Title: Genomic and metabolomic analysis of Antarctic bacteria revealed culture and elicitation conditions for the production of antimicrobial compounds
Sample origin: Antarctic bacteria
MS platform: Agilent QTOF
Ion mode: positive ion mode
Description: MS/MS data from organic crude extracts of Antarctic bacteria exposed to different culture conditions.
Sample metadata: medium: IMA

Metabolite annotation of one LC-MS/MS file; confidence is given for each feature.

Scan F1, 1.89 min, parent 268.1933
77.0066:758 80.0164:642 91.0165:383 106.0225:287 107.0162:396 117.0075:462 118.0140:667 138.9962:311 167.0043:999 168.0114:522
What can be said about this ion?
Unknown.

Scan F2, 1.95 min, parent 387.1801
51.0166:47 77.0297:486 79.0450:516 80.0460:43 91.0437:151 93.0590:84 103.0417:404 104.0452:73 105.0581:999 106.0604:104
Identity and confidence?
No confident match or formula.

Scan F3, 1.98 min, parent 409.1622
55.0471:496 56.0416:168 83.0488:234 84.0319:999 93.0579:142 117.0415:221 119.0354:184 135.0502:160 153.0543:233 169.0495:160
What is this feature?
Unassigned.

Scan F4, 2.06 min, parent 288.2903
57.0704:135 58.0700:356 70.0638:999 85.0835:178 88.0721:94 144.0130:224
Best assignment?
The ion is C17H38NO2+. Likely class: Fatty Acyls. (p = 0.97).
Peak formulas, by exact mass: m/z 57.0704 C4H9+

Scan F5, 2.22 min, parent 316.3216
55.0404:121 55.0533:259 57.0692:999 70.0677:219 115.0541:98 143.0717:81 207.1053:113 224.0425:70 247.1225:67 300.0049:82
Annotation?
The ion is C19H42NO2+. (p = 0.96).
Peak formulas, by exact mass: m/z 57.0692 C4H9+; m/z 55.0533 C4H7+
Candidates for C19H41NO2 [M+H]+, with the chance of each: 2-[2-hydroxyethyl(pentadecyl)amino]ethanol, CCCCCCCCCCCCCCCN(CCO)CCO, p=26%; something else, p=74%

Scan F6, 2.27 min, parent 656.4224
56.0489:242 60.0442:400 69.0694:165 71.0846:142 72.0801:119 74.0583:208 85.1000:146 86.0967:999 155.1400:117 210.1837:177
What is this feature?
Ion C32H58N5O9+, likely [M+H]+ of C32H57N5O9; structure open. (p = 0.91).
Peak formulas, by exact mass: m/z 210.1837 C13H24NO+; m/z 86.0967 C5H12N+; m/z 85.1000 C6H13+; m/z 72.0801 C4H10N+; m/z 71.0846 C5H11+; m/z 69.0694 C5H9+; m/z 60.0442 C2H6NO+; m/z 56.0489 C3H6N+
Candidates for C32H57N5O9 [M+H]+, with the chance of each: CCCCCCCCCC(=O)NC1C(=O)NC(CO)C(=O)NC(CO)C(=O)NC(C(C)CC)C(=O)NC(C(C)CC)C(=O)OC1C (in silico), p=10%; something else, p=90%

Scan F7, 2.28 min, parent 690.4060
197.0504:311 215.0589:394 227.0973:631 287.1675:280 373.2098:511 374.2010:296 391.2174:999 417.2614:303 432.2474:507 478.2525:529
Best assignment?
No annotation.

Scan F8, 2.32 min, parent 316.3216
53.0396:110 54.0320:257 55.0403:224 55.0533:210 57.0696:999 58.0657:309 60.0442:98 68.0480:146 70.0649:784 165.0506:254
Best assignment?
The ion is C19H42NO2+. (p = 0.96).
Peak formulas, by exact mass: m/z 70.0649 C4H8N+; m/z 68.0480 C4H6N+; m/z 60.0442 C2H6NO+; m/z 58.0657 C3H8N+; m/z 57.0696 C4H9+; m/z 55.0533 C4H7+; m/z 54.0320 C3H4N+; m/z 53.0396 C4H5+
Candidates for C19H41NO2 [M+H]+, with the chance of each: 2-[2-hydroxyethyl(pentadecyl)amino]ethanol, CCCCCCCCCCCCCCCN(CCO)CCO, p=26%; something else, p=74%

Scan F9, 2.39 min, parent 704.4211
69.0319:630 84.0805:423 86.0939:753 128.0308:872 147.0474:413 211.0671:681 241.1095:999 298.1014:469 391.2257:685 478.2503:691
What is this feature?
Unassigned.

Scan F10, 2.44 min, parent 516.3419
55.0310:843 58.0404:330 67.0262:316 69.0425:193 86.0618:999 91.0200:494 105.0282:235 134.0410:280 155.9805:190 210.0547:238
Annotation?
Not annotated.

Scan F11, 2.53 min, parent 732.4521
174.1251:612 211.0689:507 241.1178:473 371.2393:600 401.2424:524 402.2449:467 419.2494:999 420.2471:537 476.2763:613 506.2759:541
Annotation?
No confident match or formula.

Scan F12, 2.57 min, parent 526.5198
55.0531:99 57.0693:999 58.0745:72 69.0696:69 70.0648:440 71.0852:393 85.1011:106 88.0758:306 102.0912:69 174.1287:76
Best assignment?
The ion is C33H68NO3+. (p = 0.96).
Peak formulas, by exact mass: m/z 85.1011 C6H13+; m/z 71.0852 C5H11+; m/z 69.0696 C5H9+; m/z 57.0693 C4H9+; m/z 55.0531 C4H7+

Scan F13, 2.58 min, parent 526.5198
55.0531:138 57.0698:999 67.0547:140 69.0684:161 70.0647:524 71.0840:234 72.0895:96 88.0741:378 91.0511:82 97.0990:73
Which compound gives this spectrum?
The ion is C33H68NO3+. (p = 0.96).
Peak formulas, by exact mass: m/z 71.0840 C5H11+; m/z 69.0684 C5H9+; m/z 67.0547 C5H7+; m/z 57.0698 C4H9+; m/z 55.0531 C4H7+

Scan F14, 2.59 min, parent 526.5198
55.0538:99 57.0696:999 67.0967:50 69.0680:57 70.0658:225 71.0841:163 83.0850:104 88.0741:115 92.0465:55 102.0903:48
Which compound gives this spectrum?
The ion is C33H68NO3+. (p = 0.96).
Peak formulas, by exact mass: m/z 83.0850 C6H11+; m/z 71.0841 C5H11+; m/z 57.0696 C4H9+; m/z 55.0538 C4H7+

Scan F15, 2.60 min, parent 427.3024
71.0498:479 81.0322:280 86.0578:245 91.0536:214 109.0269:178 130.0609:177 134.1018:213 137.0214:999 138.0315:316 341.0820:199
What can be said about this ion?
No annotation.

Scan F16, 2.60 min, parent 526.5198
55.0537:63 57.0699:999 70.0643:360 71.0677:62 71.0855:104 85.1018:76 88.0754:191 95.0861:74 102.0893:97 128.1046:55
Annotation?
The ion is C33H68NO3+. (p = 0.96).
Peak formulas, by exact mass: m/z 95.0861 C7H11+; m/z 85.1018 C6H13+; m/z 71.0855 C5H11+; m/z 57.0699 C4H9+; m/z 55.0537 C4H7+

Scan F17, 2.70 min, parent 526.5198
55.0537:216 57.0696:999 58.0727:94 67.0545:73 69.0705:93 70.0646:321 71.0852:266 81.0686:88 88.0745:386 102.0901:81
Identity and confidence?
The ion is C33H68NO3+. (p = 0.96).
Peak formulas, by exact mass: m/z 81.0686 C6H9+; m/z 71.0852 C5H11+; m/z 69.0705 C5H9+; m/z 67.0545 C5H7+; m/z 57.0696 C4H9+; m/z 55.0537 C4H7+

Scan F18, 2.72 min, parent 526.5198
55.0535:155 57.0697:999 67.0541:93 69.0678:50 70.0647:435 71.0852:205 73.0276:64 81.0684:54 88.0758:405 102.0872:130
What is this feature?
The ion is C33H68NO3+. (p = 0.96).
Peak formulas, by exact mass: m/z 81.0684 C6H9+; m/z 73.0276 C3H5O2+; m/z 71.0852 C5H11+; m/z 67.0541 C5H7+; m/z 57.0697 C4H9+; m/z 55.0535 C4H7+

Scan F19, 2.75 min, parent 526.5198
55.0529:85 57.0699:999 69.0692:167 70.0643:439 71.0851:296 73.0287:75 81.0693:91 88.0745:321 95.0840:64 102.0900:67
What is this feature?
The ion is C33H68NO3+. (p = 0.96).
Peak formulas, by exact mass: m/z 95.0840 C7H11+; m/z 81.0693 C6H9+; m/z 73.0287 C3H5O2+; m/z 71.0851 C5H11+; m/z 69.0692 C5H9+; m/z 57.0699 C4H9+; m/z 55.0529 C4H7+

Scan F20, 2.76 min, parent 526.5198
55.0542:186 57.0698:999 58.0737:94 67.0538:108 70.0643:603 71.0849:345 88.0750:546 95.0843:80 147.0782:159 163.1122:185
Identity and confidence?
The ion is C33H68NO3+. (p = 0.96).
Peak formulas, by exact mass: m/z 163.1122 C11H15O+; m/z 95.0843 C7H11+; m/z 71.0849 C5H11+; m/z 67.0538 C5H7+; m/z 57.0698 C4H9+; m/z 55.0542 C4H7+

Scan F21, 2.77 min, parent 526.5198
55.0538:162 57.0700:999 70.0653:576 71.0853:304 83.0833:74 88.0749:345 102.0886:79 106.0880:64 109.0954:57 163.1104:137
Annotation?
The ion is C33H68NO3+. (p = 0.96).
Peak formulas, by exact mass: m/z 163.1104 C11H15O+; m/z 71.0853 C5H11+; m/z 57.0700 C4H9+; m/z 55.0538 C4H7+

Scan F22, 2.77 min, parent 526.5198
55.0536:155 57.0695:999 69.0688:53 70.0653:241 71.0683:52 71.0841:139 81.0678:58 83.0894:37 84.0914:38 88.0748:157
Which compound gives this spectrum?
The ion is C33H68NO3+. (p = 0.96).
Peak formulas, by exact mass: m/z 71.0841 C5H11+; m/z 69.0688 C5H9+; m/z 57.0695 C4H9+; m/z 55.0536 C4H7+

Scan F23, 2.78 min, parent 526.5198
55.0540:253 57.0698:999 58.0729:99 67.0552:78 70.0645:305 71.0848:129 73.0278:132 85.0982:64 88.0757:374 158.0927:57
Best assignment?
The ion is C33H68NO3+. (p = 0.96).
Peak formulas, by exact mass: m/z 73.0278 C3H5O2+; m/z 71.0848 C5H11+; m/z 67.0552 C5H7+; m/z 57.0698 C4H9+; m/z 55.0540 C4H7+

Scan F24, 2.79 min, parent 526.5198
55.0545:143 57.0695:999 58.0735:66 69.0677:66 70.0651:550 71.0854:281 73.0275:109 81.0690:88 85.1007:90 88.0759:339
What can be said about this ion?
The ion is C33H68NO3+. (p = 0.96).
Peak formulas, by exact mass: m/z 85.1007 C6H13+; m/z 81.0690 C6H9+; m/z 73.0275 C3H5O2+; m/z 71.0854 C5H11+; m/z 57.0695 C4H9+; m/z 55.0545 C4H7+

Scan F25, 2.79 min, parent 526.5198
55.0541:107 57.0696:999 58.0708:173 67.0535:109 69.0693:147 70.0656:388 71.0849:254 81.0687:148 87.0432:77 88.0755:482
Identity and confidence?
The ion is C33H68NO3+. (p = 0.96).
Peak formulas, by exact mass: m/z 87.0432 C4H7O2+; m/z 81.0687 C6H9+; m/z 71.0849 C5H11+; m/z 69.0693 C5H9+; m/z 67.0535 C5H7+; m/z 57.0696 C4H9+; m/z 55.0541 C4H7+

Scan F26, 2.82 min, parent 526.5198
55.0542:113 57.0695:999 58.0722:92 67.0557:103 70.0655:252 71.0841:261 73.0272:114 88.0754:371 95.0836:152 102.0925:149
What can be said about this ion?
The ion is C33H68NO3+. (p = 0.96).
Peak formulas, by exact mass: m/z 95.0836 C7H11+; m/z 73.0272 C3H5O2+; m/z 71.0841 C5H11+; m/z 57.0695 C4H9+; m/z 55.0542 C4H7+

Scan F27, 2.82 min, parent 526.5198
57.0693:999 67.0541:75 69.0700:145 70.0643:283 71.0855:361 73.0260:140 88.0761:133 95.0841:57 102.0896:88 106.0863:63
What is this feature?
The ion is C33H68NO3+. (p = 0.96).
Peak formulas, by exact mass: m/z 95.0841 C7H11+; m/z 71.0855 C5H11+; m/z 69.0700 C5H9+; m/z 67.0541 C5H7+; m/z 57.0693 C4H9+

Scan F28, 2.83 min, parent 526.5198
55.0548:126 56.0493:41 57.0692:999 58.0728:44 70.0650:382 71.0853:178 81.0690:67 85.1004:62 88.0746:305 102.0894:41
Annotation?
The ion is C33H68NO3+. (p = 0.96).
Peak formulas, by exact mass: m/z 85.1004 C6H13+; m/z 81.0690 C6H9+; m/z 71.0853 C5H11+; m/z 57.0692 C4H9+; m/z 55.0548 C4H7+

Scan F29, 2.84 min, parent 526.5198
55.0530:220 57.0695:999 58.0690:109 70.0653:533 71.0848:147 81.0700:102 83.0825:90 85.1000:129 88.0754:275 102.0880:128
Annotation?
The ion is C33H68NO3+. (p = 0.96).
Peak formulas, by exact mass: m/z 85.1000 C6H13+; m/z 81.0700 C6H9+; m/z 71.0848 C5H11+; m/z 57.0695 C4H9+; m/z 55.0530 C4H7+

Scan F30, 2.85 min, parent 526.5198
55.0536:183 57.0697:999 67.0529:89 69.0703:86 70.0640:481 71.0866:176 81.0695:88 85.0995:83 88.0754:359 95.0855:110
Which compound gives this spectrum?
The ion is C33H68NO3+. (p = 0.96).
Peak formulas, by exact mass: m/z 95.0855 C7H11+; m/z 85.0995 C6H13+; m/z 81.0695 C6H9+; m/z 71.0866 C5H11+; m/z 69.0703 C5H9+; m/z 67.0529 C5H7+; m/z 57.0697 C4H9+; m/z 55.0536 C4H7+
